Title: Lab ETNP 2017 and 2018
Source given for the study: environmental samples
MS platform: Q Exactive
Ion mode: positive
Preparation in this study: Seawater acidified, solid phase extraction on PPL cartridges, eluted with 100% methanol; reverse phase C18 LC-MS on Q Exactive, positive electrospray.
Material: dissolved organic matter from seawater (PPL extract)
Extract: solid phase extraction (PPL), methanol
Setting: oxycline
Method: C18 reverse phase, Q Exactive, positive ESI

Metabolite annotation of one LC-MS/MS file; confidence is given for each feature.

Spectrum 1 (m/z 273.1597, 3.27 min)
255.149(100%) <C16H19N2O+ loss of H2O>
273.160(83%) <precursor>
240.126(56%) <C15H16N2O+•>
226.110(43%) <C14H14N2O+•>
225.102(6%) <C14H13N2O+ loss of C2H8O>
227.118(6%) <C14H15N2O+ loss of C2H6O>
Best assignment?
C16H21N2O2+; most likely C16H20N2O2 as [M+H]+. No structure assigned. Estimated probability 0.96.

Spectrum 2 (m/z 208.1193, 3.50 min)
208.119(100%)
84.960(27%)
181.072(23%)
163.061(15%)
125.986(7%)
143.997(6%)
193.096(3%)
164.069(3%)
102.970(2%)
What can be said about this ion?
Unknown.

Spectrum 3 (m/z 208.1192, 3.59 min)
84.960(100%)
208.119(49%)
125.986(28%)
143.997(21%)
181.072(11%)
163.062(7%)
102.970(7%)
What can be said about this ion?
No confident match or formula.

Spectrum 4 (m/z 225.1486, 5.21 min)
85.029(100%) <C4H5O2+>
123.117(73%) <C9H15+>
207.138(70%) <C13H19O2+ loss of H2O>
99.044(14%) <C5H7O2+>
225.148(14%) <precursor>
107.086(13%) <C8H11+>
121.101(11%) <C9H13+>
167.107(11%) <C10H15O2+ loss of C3H6O>
109.065(9%) <C7H9O+>
149.096(8%) <C10H13O+ loss of C3H8O2>
81.070(7%) <C6H9+>
151.076(6%) <C9H11O2+ loss of C4H10O>
183.138(6%) <C11H19O2+ loss of C2H2O>
125.096(5%) <C8H13O+>
123.081(4%) <C8H11O+>
Annotation?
Ion formula C13H21O3+; adduct and structure open. Estimated probability 1.00.

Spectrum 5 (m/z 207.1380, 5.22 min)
85.029(100%) <C4H5O2+>
123.117(45%) <C9H15+ loss of C4H4O2>
207.136(12%) <precursor>
81.070(5%) <C6H9+>
151.076(4%) <C9H11O2+ loss of C4H8>
Identity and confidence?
Ion formula C13H19O2+; adduct and structure open. Estimated probability 1.00.

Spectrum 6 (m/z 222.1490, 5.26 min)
222.149(100%) <precursor>
204.138(82%) <C13H18NO+ loss of H2O>
176.143(13%) <C12H18N+ loss of CH2O2>
Identity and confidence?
Ion formula C13H20NO2+; adduct and structure open. Estimated probability 0.99.

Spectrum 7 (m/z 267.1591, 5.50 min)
267.159(100%) <precursor>
183.102(95%) <C10H15O3+ loss of C5H8O>
165.091(32%) <C10H13O2+>
249.148(15%) <C15H21O3+ loss of H2O>
153.091(6%) <C9H13O2+>
137.096(5%) <C9H13O+>
193.086(4%) <C11H13O3+ loss of C4H10O>
119.086(4%) <C9H11+>
231.138(4%) <C15H19O2+ loss of 2 H2O>
What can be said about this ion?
Ion formula C15H23O4+; adduct and structure open. Estimated probability 1.00.

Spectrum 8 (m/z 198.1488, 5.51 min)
198.149(100%) <precursor>
180.138(93%) <C11H18NO+ loss of H2O>
152.143(35%) <C10H18N+ loss of CH2O2>
110.096(13%) <C7H12N+ loss of C4H8O2>
109.101(6%) <C8H13+ loss of C3H7NO2>
138.091(5%) <C8H12NO+ loss of C3H8O>
Annotation?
Ion formula C11H20NO2+; adduct and structure open. Estimated probability 1.00.

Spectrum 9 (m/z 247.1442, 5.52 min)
202.123(100%) <C13H16NO+ loss of CH3NO>
247.145(79%) <precursor>
176.107(63%) <C11H14NO+ loss of C3H5NO>
230.118(59%) <C14H16NO2+ loss of NH3>
159.117(22%) <C12H15+ loss of C2H4N2O2>
174.091(17%) <C11H12NO+ loss of C3H7NO>
188.107(15%) <C12H14NO+ loss of C2H5NO>
187.112(12%) <C13H15O+ loss of CH4N2O>
204.138(11%) <C13H18NO+ loss of HNCO>
131.085(10%) <C10H11+>
161.084(10%)
174.128(10%) <C12H16N+ loss of C2H3NO2>
187.148(10%)
160.076(9%) <C10H10NO+ loss of C4H9NO>
84.081(9%) <C5H10N+>
185.133(9%)
105.070(8%) <C8H9+>
145.102(8%) <C11H13+>
157.101(7%) <C12H13+ loss of C2H6N2O2>
91.054(5%) <C7H7+>
107.086(5%) <C8H11+>
173.084(5%)
185.097(4%) <C13H13O+ loss of CH6N2O>
169.102(4%) <C13H13+ loss of CH6N2O2>
119.086(4%) <C9H11+>
Best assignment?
Ion formula C14H19N2O2+; adduct and structure open. Estimated probability 0.99.

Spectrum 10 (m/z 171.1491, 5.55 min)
171.149(100%) <precursor>
89.071(99%) <C3H9N2O+ loss of C6H10>
83.086(15%) <C6H11+ loss of C3H8N2O>
Which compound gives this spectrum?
C9H19N2O+; most likely C9H18N2O as [M+H]+. No structure assigned. Estimated probability 0.94.
Candidates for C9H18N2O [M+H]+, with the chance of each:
  2-amino-N-cyclohexylpropanamide, CC(N)C(=O)NC1CCCCC1 (0.08)
  2-(methylamino)-N-(1-methylcyclopentyl)acetamide, CNCC(=O)NC1(C)CCCC1 (0.04)
  1-Cyclohexyl-3-ethylurea, CCNC(=O)NC1CCCCC1 (0.04)
  other (0.84)

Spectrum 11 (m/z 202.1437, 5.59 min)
170.117(100%) <C9H16NO2+ loss of CH4O>
125.096(53%) <C8H13O+ loss of C2H7NO2>
107.085(44%) <C8H11+ loss of C2H9NO3>
135.080(38%) <C9H11O+ loss of CH9NO2>
97.101(35%) <C7H13+>
153.091(24%) <C9H13O2+ loss of CH7NO>
152.107(19%) <C9H14NO+ loss of CH6O2>
124.112(16%) <C8H14N+ loss of C2H6O3>
79.054(15%) <C6H7+>
142.123(10%) <C8H16NO+ loss of C2H4O2>
83.086(10%) <C6H11+>
93.070(5%) <C7H9+>
What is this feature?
Ion formula C10H20NO3+; adduct and structure open. Likely class: Fatty Acyls. Estimated probability 1.00.

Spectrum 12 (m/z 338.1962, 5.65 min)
321.170(100%) <C18H25O5+ loss of NH3>
303.159(52%) <C18H23O4+ loss of H2O + NH3>
265.107(40%) <C14H17O5+ loss of C4H11N>
175.112(32%) <C12H15O+>
159.080(28%) <C11H11O+>
221.117(24%) <C13H17O3+>
338.196(20%) <precursor>
219.102(19%) <C13H15O3+>
285.148(14%) <C18H21O3+ loss of 2 H2O + NH3>
257.154(12%) <C17H21O2+ loss of CH7NO3>
321.134(9%)
203.107(8%) <C13H15O2+>
243.138(6%) <C16H19O2+ loss of C2H9NO3>
261.148(6%)
247.098(5%)
275.163(5%)
159.117(5%) <C12H15+>
171.117(5%) <C13H15+>
320.189(4%)
133.100(4%)
173.133(4%) <C13H17+>
Which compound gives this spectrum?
Ion formula C18H28NO5+; adduct and structure open. Estimated probability 1.00.

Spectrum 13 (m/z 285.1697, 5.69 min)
109.065(100%) <C7H9O+>
81.070(83%) <C6H9+>
83.049(75%) <C5H7O+>
79.054(53%) <C6H7+>
141.091(48%) <C8H13O2+>
115.075(32%) <C6H11O2+>
91.054(19%) <C7H7+>
111.080(13%) <C7H11O+>
203.107(13%) <C13H15O2+ loss of C2H10O3>
123.080(11%) <C8H11O+>
113.060(10%) <C6H9O2+>
97.065(10%) <C6H9O+>
157.102(9%) <C12H13+>
95.049(9%) <C6H7O+>
133.101(9%) <C10H13+>
147.117(9%) <C11H15+>
85.065(8%) <C5H9O+>
93.070(7%) <C7H9+>
95.086(7%) <C7H11+>
105.070(7%) <C8H9+>
244.132(6%)
155.107(6%) <C9H15O2+>
119.086(5%) <C9H11+>
135.080(5%) <C9H11O+>
121.064(5%) <C8H9O+>
161.096(5%)
227.107(5%)
137.097(5%) <C9H13O+>
Annotation?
Ion formula C15H25O5+; adduct and structure open. Estimated probability 0.99.

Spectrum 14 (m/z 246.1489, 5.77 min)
246.149(100%) <precursor>
228.138(44%) <C15H18NO+ loss of H2O>
98.060(30%) <C5H8NO+>
91.054(19%) <C7H7+>
131.086(6%) <C10H11+>
117.070(5%) <C9H9+>
167.086(5%) <C13H11+ loss of C2H9NO2>
129.070(4%) <C10H9+>
141.070(4%) <C11H9+>
169.102(3%) <C13H13+ loss of C2H7NO2>
112.075(2%) <C6H10NO+>
183.117(2%) <C14H15+ loss of CH5NO2>
210.127(2%) <C15H16N+ loss of 2 H2O>
Best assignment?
Ion formula C15H20NO2+; adduct and structure open. Estimated probability 1.00.

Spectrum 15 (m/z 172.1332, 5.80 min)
109.101(100%) <C8H13+ loss of CH5NO2>
155.107(13%) <C9H15O2+ loss of NH3>
119.086(10%) <C9H11+ loss of 2 H2O + NH3>
137.096(8%) <C9H13O+ loss of H2O + NH3>
95.086(8%) <C7H11+ loss of C2H7NO2>
81.070(7%) <C6H9+ loss of C3H9NO2>
91.054(5%) <C7H7+ loss of C2H11NO2>
111.080(5%) <C7H11O+ loss of C2H7NO>
83.086(4%) <C6H11+ loss of C3H7NO2>
Annotation?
C9H18NO2+; most likely C9H14O2 as [M+NH4]+. No structure assigned. Estimated probability 0.83.

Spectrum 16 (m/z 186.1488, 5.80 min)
137.096(100%) <C9H13O+ loss of CH7NO>
109.101(85%) <C8H13+ loss of C2H7NO2>
95.086(81%) <C7H11+ loss of C3H9NO2>
119.086(61%) <C9H11+ loss of CH9NO2>
186.149(60%) <precursor>
91.054(39%) <C7H7+ loss of C3H13NO2>
154.123(33%) <C9H16NO+ loss of CH4O>
93.070(24%) <C7H9+ loss of C3H11NO2>
134.096(22%)
81.070(8%) <C6H9+>
112.112(8%) <C7H14N+ loss of C3H6O2>
136.112(7%) <C9H14N+ loss of CH6O2>
79.054(5%) <C6H7+>
95.049(5%)
100.076(4%)
Identity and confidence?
Level 3: related to the [M+H]+ ion of gabapentin, NCC1(CC(=O)O)CCCCC1, with +CH2 (+14.0157 Da). Likely C10H19NO2, observed as [M+H]+. The scaffold is a hypothesis.

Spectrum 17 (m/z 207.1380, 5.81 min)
207.138(100%) <precursor>
149.096(94%) <C10H13O+ loss of C3H6O>
189.127(47%) <C13H17O+ loss of H2O>
171.117(20%) <C13H15+ loss of 2 H2O>
105.070(13%) <C8H9+>
147.117(9%) <C11H15+ loss of C2H4O2>
161.132(9%) <C12H17+ loss of CH2O2>
119.086(8%) <C9H11+ loss of C4H8O2>
123.080(8%) <C8H11O+ loss of C5H8O>
145.101(6%) <C11H13+ loss of C2H6O2>
143.086(5%) <C11H11+ loss of C2H8O2>
107.086(5%) <C8H11+>
147.080(5%) <C10H11O+ loss of C3H8O>
165.127(5%) <C11H17O+ loss of C2H2O>
161.096(4%) <C11H13O+ loss of C2H6O>
121.101(4%) <C9H13+ loss of C4H6O2>
189.092(4%)
133.101(4%) <C10H13+ loss of C3H6O2>
133.065(4%) <C9H9O+ loss of C4H10O>
What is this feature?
Ion formula C13H19O2+; adduct and structure open. Estimated probability 1.00.

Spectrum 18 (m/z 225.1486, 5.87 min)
225.149(100%) <precursor>
125.060(49%) <C7H9O2+>
151.075(34%) <C9H11O2+ loss of C4H10O>
169.086(27%) <C9H13O3+ loss of C4H8>
123.080(27%) <C8H11O+>
207.138(27%) <C13H19O2+ loss of H2O>
113.060(25%) <C6H9O2+>
163.112(24%) <C11H15O+ loss of C2H6O2>
149.096(22%) <C10H13O+ loss of C3H8O2>
107.085(22%) <C8H11+>
109.065(21%) <C7H9O+>
121.101(17%) <C9H13+>
97.065(15%) <C6H9O+>
95.085(15%) <C7H11+>
189.128(12%) <C13H17O+ loss of 2 H2O>
119.086(12%) <C9H11+>
123.117(11%) <C9H15+>
165.091(11%) <C10H13O2+ loss of C3H8O>
109.101(11%) <C8H13+>
147.117(11%) <C11H15+ loss of C2H6O3>
81.070(11%) <C6H9+>
105.070(10%) <C8H9+>
161.132(10%) <C12H17+ loss of CH2O2 + H2O>
133.101(10%) <C10H13+ loss of C3H8O3>
165.128(9%) <C11H17O+ loss of C2H4O2>
147.081(8%) <C10H11O+ loss of C3H10O2>
99.044(8%) <C5H7O2+>
93.070(7%) <C7H9+>
Annotation?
C13H21O3+; most likely C13H20O3 as [M+H]+. No structure assigned. Estimated probability 0.96.

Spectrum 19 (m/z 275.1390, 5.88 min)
230.118(100%) <C14H16NO2+ loss of CH3NO>
258.113(59%) <C15H16NO3+ loss of NH3>
275.138(43%) <precursor>
202.123(30%) <C13H16NO+ loss of C2H3NO2>
257.128(13%) <C15H17N2O2+ loss of H2O>
217.134(13%) <C13H17N2O+ loss of C2H2O2>
245.128(10%) <C14H17N2O2+ loss of CH2O>
234.149(8%)
138.092(6%) <C8H12NO+>
159.117(6%) <C12H15+>
215.119(6%)
122.060(6%) <C7H8NO+>
171.117(5%) <C13H15+>
162.092(5%) <C10H12NO+>
257.154(5%)
174.091(5%) <C11H12NO+>
230.095(5%)
159.081(5%) <C11H11O+>
243.113(4%) <C14H15N2O2+ loss of CH4O>
Which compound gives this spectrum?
Ion formula probably C15H19N2O3+. Estimated probability 0.71.

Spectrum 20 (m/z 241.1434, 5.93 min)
109.101(100%) <C8H13+>
223.133(62%) <C13H19O3+ loss of H2O>
167.107(53%) <C10H15O2+ loss of C3H6O2>
85.029(43%) <C4H5O2+>
107.086(40%) <C8H11+>
205.123(39%) <C13H17O2+ loss of 2 H2O>
121.101(37%) <C9H13+>
205.159(33%)
177.127(30%) <C12H17O+ loss of CH2O2 + H2O>
159.117(28%) <C12H15+ loss of CH6O4>
181.122(26%) <C11H17O2+ loss of C2H4O2>
119.086(25%) <C9H11+>
163.112(24%) <C11H15O+ loss of C2H6O3>
139.076(23%) <C8H11O2+>
181.086(22%) <C10H13O3+ loss of C3H8O>
93.070(22%) <C7H9+>
123.080(22%) <C8H11O+>
81.070(22%) <C6H9+>
109.065(21%) <C7H9O+>
135.117(20%) <C10H15+>
195.138(20%) <C12H19O2+ loss of CH2O2>
241.142(19%) <precursor>
97.065(18%) <C6H9O+>
95.086(17%) <C7H11+>
145.101(17%) <C11H13+ loss of C2H8O4>
153.091(16%) <C9H13O2+ loss of C4H8O2>
85.065(15%) <C5H9O+>
165.091(15%) <C10H13O2+ loss of C3H8O2>
Best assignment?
C13H21O4+; most likely C13H20O4 as [M+H]+. No structure assigned. Estimated probability 0.80.

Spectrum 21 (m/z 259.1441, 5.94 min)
259.144(100%) <precursor>
244.121(57%) <C14H16N2O2+•>
214.123(44%) <C14H16NO+ loss of CH3NO>
242.118(28%) <C15H16NO2+ loss of NH3>
243.113(15%) <C14H15N2O2+ loss of CH4>
206.125(7%)
138.091(7%) <C8H12NO+>
122.060(7%) <C7H8NO+>
186.128(7%) <C13H16N+ loss of C2H3NO2>
124.076(6%) <C7H10NO+>
199.099(5%)
136.076(5%) <C8H10NO+>
231.077(5%)
224.136(5%)
242.144(4%)
168.110(4%)
199.148(4%)
145.101(4%) <C11H13+>
157.101(3%) <C12H13+>
159.117(3%) <C12H15+>
107.085(3%) <C8H11+>
147.081(3%) <C10H11O+>
94.065(3%) <C6H8N+>
93.070(3%) <C7H9+>
227.094(3%)
134.060(3%) <C8H8NO+>
178.131(3%)
216.138(3%) <C14H18NO+ loss of HNCO>
Identity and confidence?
C15H19N2O2+; most likely C15H18N2O2 as [M+H]+. No structure assigned. Estimated probability 0.89.

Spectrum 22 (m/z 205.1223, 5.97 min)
205.122(100%) <precursor>
187.112(13%) <C13H15O+ loss of H2O>
159.117(10%) <C12H15+ loss of CH2O2>
145.101(7%) <C11H13+ loss of C2H4O2>
163.112(5%) <C11H15O+ loss of C2H2O>
177.127(3%) <C12H17O+ loss of CO>
135.117(3%) <C10H15+ loss of C3H2O2>
131.086(2%) <C10H11+ loss of C3H6O2>
119.086(2%) <C9H11+ loss of C4H6O2>
144.093(2%) <C11H12+•>
121.101(2%) <C9H13+ loss of C4H4O2>
117.070(2%) <C9H9+ loss of C4H8O2>
105.070(2%) <C8H9+>
172.088(1%) <C12H12O+•>
159.081(1%) <C11H11O+ loss of C2H6O>
169.101(1%) <C13H13+ loss of 2 H2O>
135.080(1%) <C9H11O+ loss of C4H6O>
147.080(1%) <C10H11O+ loss of C3H6O>
107.085(1%) <C8H11+ loss of C5H6O2>
188.079(1%)
91.054(1%) <C7H7+>
129.070(1%) <C10H9+ loss of C3H8O2>
121.064(1%) <C8H9O+ loss of C5H8O>
164.107(1%)
92.058(1%)
93.070(1%) <C7H9+>
133.101(1%) <C10H13+ loss of C3H4O2>
157.101(1%) <C12H13+ loss of CH4O2>
Identity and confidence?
Ion formula C13H17O2+; adduct and structure open. Estimated probability 1.00.
